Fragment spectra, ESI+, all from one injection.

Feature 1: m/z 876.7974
[95.085, 125] C7H11+; [97.101, 61] C7H13+; [109.101, 94] C8H13+; [111.117, 34]; [121.101, 64] C9H13+; [123.117, 56] C9H15+; [135.117, 70] C10H15+; [137.132, 28]; [149.132, 35]; [239.236, 64] C16H31O+; [247.241, 53] C18H31+; [265.252, 144] C18H33O+; [313.272, 33]; [339.289, 44] C21H39O3+; [575.503, 175] C37H67O4+; [577.518, 1000] C37H69O4+; [579.534, 188] C37H71O4+; [603.534, 683] C39H71O4+.
Call: triacylglycerol; TG 52:2; C55H102O6; [M+NH4]+. Retention 1685 s.

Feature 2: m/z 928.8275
[93.069, 132] C7H9+; [95.085, 329] C7H11+; [97.101, 154] C7H13+; [109.101, 254] C8H13+; [121.101, 227] C9H13+; [123.117, 139] C9H15+; [135.117, 189] C10H15+; [265.252, 217] C18H33O+; [289.252, 200] C20H33O+; [339.289, 137] C21H39O3+; [341.304, 139] C21H41O3+; [579.534, 162] C37H71O4+; [603.535, 154] C39H71O4+; [605.549, 865] C39H73O4+; [627.534, 865] C41H71O4+; [629.549, 1000] C41H73O4+; [631.566, 210] C41H75O4+; [655.566, 246] C43H75O4+.
Call: Level 3: TG 56:4 | C59H106O6 | [M+NH4]+. Retention 1685 s.

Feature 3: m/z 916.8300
[95.085, 142] C7H11+; [97.101, 74] C7H13+; [109.101, 106] C8H13+; [121.101, 93] C9H13+; [123.117, 61] C9H15+; [135.117, 104] C10H15+; [149.132, 51] C11H17+; [247.242, 49] C18H31+; [265.252, 149] C18H33O+; [279.268, 57] C19H35O+; [589.518, 85] C38H69O4+; [591.534, 89] C38H71O4+; [601.520, 67] C39H69O4+; [603.534, 482] C39H71O4+; [615.535, 62] C40H71O4+; [617.549, 1000] C40H73O4+; [619.565, 148] C40H75O4+; [629.549, 103] C41H73O4+.
Call: [M+NH4]+ of TG 55:3, C58H106O6 (rule-based lipid annotation). Only the total of carbons and double bonds is known. Retention 1686 s.

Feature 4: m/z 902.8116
[95.085, 183] C7H11+; [97.101, 76] C7H13+; [109.101, 135] C8H13+; [111.117, 45] C8H15+; [121.101, 106] C9H13+; [123.117, 81] C9H15+; [135.117, 112] C10H15+; [149.132, 57] C11H17+; [247.242, 78] C18H31+; [263.236, 72] C18H31O+; [265.252, 179] C18H33O+; [339.289, 95] C21H39O3+; [341.304, 53] C21H41O3+; [579.534, 47] C37H71O4+; [601.519, 432] C39H69O4+; [603.534, 1000] C39H71O4+; [605.549, 420] C39H73O4+; [629.550, 72] C41H73O4+.
Call: Level 3: TG 54:3 | C57H104O6 | [M+NH4]+. Only the total of carbons and double bonds is known. Retention 1687 s.

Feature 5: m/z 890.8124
[95.085, 102] C7H11+; [97.101, 63] C7H13+; [109.101, 83] C8H13+; [111.117, 41] C8H15+; [121.101, 61] C9H13+; [123.117, 49] C9H15+; [135.117, 62] C10H15+; [149.132, 39]; [247.242, 48] C18H31+; [253.252, 37]; [265.252, 145] C18H33O+; [577.519, 98] C37H69O4+; [589.518, 128] C38H69O4+; [591.534, 1000] C38H71O4+; [593.548, 67] C38H73O4+; [603.534, 473] C39H71O4+; [605.549, 69] C39H73O4+; [617.549, 111] C40H73O4+.
Call: [M+NH4]+ of TG 53:2, C56H104O6 (rule-based lipid annotation). Retention 1689 s.

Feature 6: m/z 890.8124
[577.494, 116]; [589.506, 139] C37H67NO4+•; [590.913, 40]; [591.534, 1000] C38H71O4+; [593.530, 78]; [603.515, 552]; [605.538, 83]; [617.504, 125]; [873.781, 118].
Call: C56H108NO6+; most likely C56H104O6 as [M+NH4]+. No structure assigned. Retention 1689 s.

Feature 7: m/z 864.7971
[95.085, 193] C7H11+; [97.101, 86] C7H13+; [109.101, 147] C8H13+; [111.117, 41] C8H15+; [121.101, 50] C9H13+; [123.117, 78] C9H15+; [135.117, 57] C10H15+; [137.132, 42] C10H17+; [239.236, 98] C16H31O+; [253.252, 59] C17H33O+; [265.252, 130] C18H33O+; [551.503, 54] C35H67O4+; [563.502, 238] C36H67O4+; [565.518, 1000] C36H69O4+; [577.518, 779] C37H69O4+; [579.533, 110] C37H71O4+; [591.533, 967] C38H71O4+; [605.549, 119] C39H73O4+.
Call: [M+NH4]+ of TG 51:1, C54H102O6 (rule-based lipid annotation). Retention 1691 s.

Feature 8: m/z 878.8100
[95.085, 187] C7H11+; [97.101, 97] C7H13+; [109.101, 138] C8H13+; [111.116, 52] C8H15+; [121.101, 73] C9H13+; [123.117, 83] C9H15+; [135.117, 67] C10H15+; [239.236, 59] C16H31O+; [247.242, 54] C18H31+; [265.252, 161] C18H33O+; [266.255, 55]; [577.518, 651] C37H69O4+; [578.522, 392]; [579.530, 1000]; [591.534, 226] C38H71O4+; [603.535, 52]; [604.537, 186]; [605.546, 751] C39H73O4+.
Call: Level 3: TG 52:1 | C55H104O6 | [M+NH4]+. Retention 1692 s.

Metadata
Source: Homo sapiens
Instrument: LTQ Velos ETD
Clinical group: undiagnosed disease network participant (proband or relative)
Material: blood plasma
Method: LC-MS/MS lipidomics positive mode
Dataset: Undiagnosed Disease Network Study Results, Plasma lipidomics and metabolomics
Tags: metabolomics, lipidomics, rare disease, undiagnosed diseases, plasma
